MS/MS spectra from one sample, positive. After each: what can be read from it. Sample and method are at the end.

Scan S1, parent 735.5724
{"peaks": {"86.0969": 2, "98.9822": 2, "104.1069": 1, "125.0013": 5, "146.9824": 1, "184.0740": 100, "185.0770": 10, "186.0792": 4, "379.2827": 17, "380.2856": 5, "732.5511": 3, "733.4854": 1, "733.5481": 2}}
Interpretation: No annotation. It comes off at 339 s.

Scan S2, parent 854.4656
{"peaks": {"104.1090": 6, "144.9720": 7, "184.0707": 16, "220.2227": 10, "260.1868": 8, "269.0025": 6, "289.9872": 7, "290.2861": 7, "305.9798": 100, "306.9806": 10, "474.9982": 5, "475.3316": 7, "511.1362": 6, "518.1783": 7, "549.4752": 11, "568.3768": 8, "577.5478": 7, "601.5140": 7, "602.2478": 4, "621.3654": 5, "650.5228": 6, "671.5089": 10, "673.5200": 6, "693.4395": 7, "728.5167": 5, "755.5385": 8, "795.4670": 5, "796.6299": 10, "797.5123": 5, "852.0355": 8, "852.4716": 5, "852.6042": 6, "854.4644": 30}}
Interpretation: Unassigned. It comes off at 406 s.

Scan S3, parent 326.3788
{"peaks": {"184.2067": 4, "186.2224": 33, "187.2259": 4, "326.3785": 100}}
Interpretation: Didecyl-dimethylammonium, CCCCCCCCCC[N+](C)(C)CCCCCCCCCC or a close isomer (C22H48N, [M]+). Class: Organonitrogen compounds. It comes off at 274 s.
Ranked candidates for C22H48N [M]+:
Didecyl-dimethylammonium, CCCCCCCCCC[N+](C)(C)CCCCCCCCCC, p=0.48
something else, p=0.52
Peak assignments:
326.3785 C22H48N+ (precursor)
186.2224 C12H28N+
184.2067 C12H26N+

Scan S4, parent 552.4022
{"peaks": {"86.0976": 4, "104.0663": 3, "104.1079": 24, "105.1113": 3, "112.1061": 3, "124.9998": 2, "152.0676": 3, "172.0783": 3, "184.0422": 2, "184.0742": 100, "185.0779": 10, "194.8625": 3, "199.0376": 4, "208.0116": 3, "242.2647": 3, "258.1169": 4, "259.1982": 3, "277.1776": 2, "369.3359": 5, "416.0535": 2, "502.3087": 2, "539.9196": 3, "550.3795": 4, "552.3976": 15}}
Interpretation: lysophosphatidylcholine; LPC 20:0; C28H58NO7P; [M+H]+. Branching and the place of the chain on the backbone are not determined. It comes off at 276 s.
Peak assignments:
552.3976 C28H59NO7P+ (precursor)
369.3359 C23H45O3+
184.0742 C5H15NO4P+
104.1079 C5H14NO+
86.0976 C5H12N+

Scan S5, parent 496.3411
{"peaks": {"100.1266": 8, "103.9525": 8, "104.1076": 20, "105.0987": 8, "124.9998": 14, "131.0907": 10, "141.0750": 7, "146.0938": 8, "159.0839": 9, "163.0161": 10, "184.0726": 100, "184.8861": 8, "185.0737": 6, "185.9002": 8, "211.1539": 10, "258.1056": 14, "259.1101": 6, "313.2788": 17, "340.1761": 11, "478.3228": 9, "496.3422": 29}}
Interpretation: Fragments are those of a lysophosphatidylcholine. Mass fits LPC 16:0, C24H50NO7P, as [M+H]+. Branching and the place of the chain on the backbone are not determined. It comes off at 273 s.
Peak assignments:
496.3422 C24H51NO7P+ (precursor)
313.2788 C22H35N+•
184.0726 C5H15NO4P+
163.0161 C5H8O4P+
124.9998 C2H6O4P+
104.1076 C5H14NO+

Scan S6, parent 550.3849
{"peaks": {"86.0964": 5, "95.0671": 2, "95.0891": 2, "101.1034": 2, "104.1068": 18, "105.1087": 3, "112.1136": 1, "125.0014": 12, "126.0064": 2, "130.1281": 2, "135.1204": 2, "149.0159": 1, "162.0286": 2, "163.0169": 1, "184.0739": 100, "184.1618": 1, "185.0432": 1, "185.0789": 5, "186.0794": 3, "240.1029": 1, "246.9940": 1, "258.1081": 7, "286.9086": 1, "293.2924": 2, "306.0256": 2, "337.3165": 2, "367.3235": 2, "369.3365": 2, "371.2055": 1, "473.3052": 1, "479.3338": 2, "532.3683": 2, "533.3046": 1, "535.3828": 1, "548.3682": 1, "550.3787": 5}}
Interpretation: lysophosphatidylcholine; LPC 20:1; C28H56NO7P; [M+H]+. The chain is known only by its carbons and double bonds. It comes off at 271 s.
Peak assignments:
184.0739 C5H15NO4P+
104.1068 C5H14NO+
86.0964 C5H12N+

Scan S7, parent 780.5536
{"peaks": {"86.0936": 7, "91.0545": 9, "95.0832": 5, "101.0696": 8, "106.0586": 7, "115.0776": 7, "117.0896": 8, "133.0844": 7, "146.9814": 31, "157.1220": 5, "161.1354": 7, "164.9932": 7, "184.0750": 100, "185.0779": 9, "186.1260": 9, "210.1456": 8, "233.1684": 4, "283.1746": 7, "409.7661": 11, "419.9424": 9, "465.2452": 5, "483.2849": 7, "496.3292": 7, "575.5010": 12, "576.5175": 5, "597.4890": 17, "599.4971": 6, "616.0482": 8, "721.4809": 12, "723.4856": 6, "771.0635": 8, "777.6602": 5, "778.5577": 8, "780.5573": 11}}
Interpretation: Ion C44H79NO8P+, likely [M+H]+ of C44H78NO8P; structure open. Class: Glycerophospholipids. It comes off at 461 s.
Peak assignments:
780.5573 C44H79NO8P+ (precursor)
721.4809 C41H70O8P+ (C3H9N lost)
575.5010 C37H67O4+
483.2849 C26H44O6P+
184.0750 C12H10NO+
157.1220 C9H17O2+
91.0545 C7H7+

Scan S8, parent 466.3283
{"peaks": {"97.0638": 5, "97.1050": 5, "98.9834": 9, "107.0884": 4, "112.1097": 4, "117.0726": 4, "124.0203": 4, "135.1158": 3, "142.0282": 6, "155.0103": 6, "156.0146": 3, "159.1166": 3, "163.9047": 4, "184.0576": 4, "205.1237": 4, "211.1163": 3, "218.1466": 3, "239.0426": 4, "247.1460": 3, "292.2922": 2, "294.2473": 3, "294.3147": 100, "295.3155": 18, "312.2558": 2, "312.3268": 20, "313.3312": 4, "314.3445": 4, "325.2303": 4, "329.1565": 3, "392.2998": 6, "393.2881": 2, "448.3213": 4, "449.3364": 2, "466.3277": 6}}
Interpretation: Ion C23H49NO6P+, likely [M+H]+ of C23H48NO6P; structure open. Class: Glycerophospholipids. It comes off at 271 s.
Ranked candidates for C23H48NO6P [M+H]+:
CCCCCCCCC=CCCCCCCCCNCCOP(=O)(O)OCC(O)CO (in silico), p=0.09
something else, p=0.91
Peak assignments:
466.3277 C23H49NO6P+ (precursor)
448.3213 C23H47NO5P+ (H2O lost)
312.3268 C20H42NO+
294.3147 C20H40N+
155.0103 C3H8O5P+
98.9834 H4O4P+

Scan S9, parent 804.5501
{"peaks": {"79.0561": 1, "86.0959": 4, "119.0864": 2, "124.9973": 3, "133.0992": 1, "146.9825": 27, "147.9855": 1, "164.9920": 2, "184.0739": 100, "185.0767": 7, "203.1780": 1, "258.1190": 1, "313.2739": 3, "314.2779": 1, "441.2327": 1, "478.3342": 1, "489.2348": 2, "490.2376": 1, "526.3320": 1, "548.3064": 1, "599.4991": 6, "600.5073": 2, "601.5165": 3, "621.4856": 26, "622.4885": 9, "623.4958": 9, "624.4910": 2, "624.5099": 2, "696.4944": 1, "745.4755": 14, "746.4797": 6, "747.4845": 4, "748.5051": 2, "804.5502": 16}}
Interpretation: [M+H]+ of PC 38:7, C46H78NO8P. It comes off at 385 s.
Peak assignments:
804.5502 C46H79NO8P+ (precursor)
184.0739 C5H15NO4P+

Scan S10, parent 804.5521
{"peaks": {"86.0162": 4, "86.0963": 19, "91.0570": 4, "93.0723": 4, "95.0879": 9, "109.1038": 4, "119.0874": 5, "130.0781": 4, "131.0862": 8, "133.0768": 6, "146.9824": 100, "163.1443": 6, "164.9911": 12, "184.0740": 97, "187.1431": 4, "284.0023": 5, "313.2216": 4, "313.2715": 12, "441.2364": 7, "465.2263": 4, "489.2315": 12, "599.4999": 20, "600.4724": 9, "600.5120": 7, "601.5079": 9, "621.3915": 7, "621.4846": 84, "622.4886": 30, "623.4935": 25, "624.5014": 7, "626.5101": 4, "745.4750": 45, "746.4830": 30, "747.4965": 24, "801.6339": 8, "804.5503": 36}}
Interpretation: Composition C44H80NNaO8P+; not identified further. Class: Glycerophospholipids. It comes off at 418 s.
Peak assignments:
804.5503 C44H80NNaO8P+ (precursor)
747.4965 C41H73NaO8P+ (C3H7N lost)
746.4830 C41H72NaO8P+•
745.4750 C41H71NaO8P+ (C3H9N lost)
146.9824 C2H5NaO4P+
131.0862 C10H11+
86.0963 C5H12N+

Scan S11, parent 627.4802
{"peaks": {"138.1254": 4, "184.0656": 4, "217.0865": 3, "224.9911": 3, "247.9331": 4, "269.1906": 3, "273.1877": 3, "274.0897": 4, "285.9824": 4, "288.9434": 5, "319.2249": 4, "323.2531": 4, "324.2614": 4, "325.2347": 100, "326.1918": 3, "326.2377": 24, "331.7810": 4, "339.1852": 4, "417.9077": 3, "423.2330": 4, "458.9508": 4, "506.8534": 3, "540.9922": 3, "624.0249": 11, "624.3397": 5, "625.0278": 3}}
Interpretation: Not annotated. It comes off at 271 s.

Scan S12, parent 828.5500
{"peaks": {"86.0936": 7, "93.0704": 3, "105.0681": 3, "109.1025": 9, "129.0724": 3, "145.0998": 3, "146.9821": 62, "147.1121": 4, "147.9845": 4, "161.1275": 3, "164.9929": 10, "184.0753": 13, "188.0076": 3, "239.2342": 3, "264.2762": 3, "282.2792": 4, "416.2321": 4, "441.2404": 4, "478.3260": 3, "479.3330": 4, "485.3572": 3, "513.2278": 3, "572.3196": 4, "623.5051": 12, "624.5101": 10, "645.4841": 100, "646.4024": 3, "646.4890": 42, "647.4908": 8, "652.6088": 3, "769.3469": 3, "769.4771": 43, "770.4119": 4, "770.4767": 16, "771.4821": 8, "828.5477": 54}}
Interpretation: Composition C46H80NNaO8P+; not identified further. Class: Glycerophospholipids. It comes off at 332 s.
Peak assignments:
828.5477 C46H80NNaO8P+ (precursor)
770.4767 C42H70NNaO8P+ (C4H10 lost)
769.4771 C43H71NaO8P+ (C3H9N lost)
282.2792 C18H36NO+
184.0753 C12H10NO+
164.9929 C2H7NaO5P+
146.9821 C2H5NaO4P+

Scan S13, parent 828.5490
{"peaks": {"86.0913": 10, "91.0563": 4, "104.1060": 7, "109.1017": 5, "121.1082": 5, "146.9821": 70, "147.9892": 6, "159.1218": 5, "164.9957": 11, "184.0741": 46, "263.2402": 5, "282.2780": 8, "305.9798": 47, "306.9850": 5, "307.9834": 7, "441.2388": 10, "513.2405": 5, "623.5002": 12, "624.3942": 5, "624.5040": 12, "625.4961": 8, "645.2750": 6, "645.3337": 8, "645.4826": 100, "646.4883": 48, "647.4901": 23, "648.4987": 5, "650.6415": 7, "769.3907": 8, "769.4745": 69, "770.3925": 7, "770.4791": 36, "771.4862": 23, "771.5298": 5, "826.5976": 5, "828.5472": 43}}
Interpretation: Composition C46H80NNaO8P+; not identified further. Class: Glycerophospholipids. It comes off at 367 s.
Peak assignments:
828.5472 C46H80NNaO8P+ (precursor)
771.4862 C42H71NNaO8P+•
770.4791 C42H70NNaO8P+ (C4H10 lost)
769.4745 C43H71NaO8P+ (C3H9N lost)
513.2405 C27H39NaO6P+
282.2780 C18H36NO+
146.9821 C2H5NaO4P+
109.1017 C8H13+

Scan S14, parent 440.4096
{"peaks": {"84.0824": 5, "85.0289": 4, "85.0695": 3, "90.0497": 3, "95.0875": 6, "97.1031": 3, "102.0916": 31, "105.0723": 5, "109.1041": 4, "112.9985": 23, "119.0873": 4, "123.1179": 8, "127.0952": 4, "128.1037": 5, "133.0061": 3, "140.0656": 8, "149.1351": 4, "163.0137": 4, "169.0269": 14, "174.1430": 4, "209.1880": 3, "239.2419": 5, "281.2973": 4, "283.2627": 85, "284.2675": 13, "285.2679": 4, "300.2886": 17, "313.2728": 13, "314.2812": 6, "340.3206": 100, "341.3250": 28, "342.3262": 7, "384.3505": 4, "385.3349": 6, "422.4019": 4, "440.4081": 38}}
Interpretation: Ion C27H54NO3+, likely [M+H]+ of C27H53NO3; structure open. Class: Fatty Acyls. It comes off at 266 s.
Ranked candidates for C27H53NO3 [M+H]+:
CCCCCCCCCCCCCCCC(=O)OCCN1C(C)(C)CC(O)CC1(C)C (in silico), p=0.21
something else, p=0.79
Peak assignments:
440.4081 C27H54NO3+ (precursor)
422.4019 C27H52NO2+ (H2O lost)
340.3206 C21H42NO2+
313.2728 C19H37O3+
300.2886 C18H38NO2+
283.2627 C18H35O2+
123.1179 C9H15+
102.0916 C5H12NO+
85.0289 C4H5O2+

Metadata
Source: Mus musculus
MS platform: impact
Sample: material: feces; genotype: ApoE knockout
Project: ApoE-Knockout Mice Hypoxia Antibiotics
Accession: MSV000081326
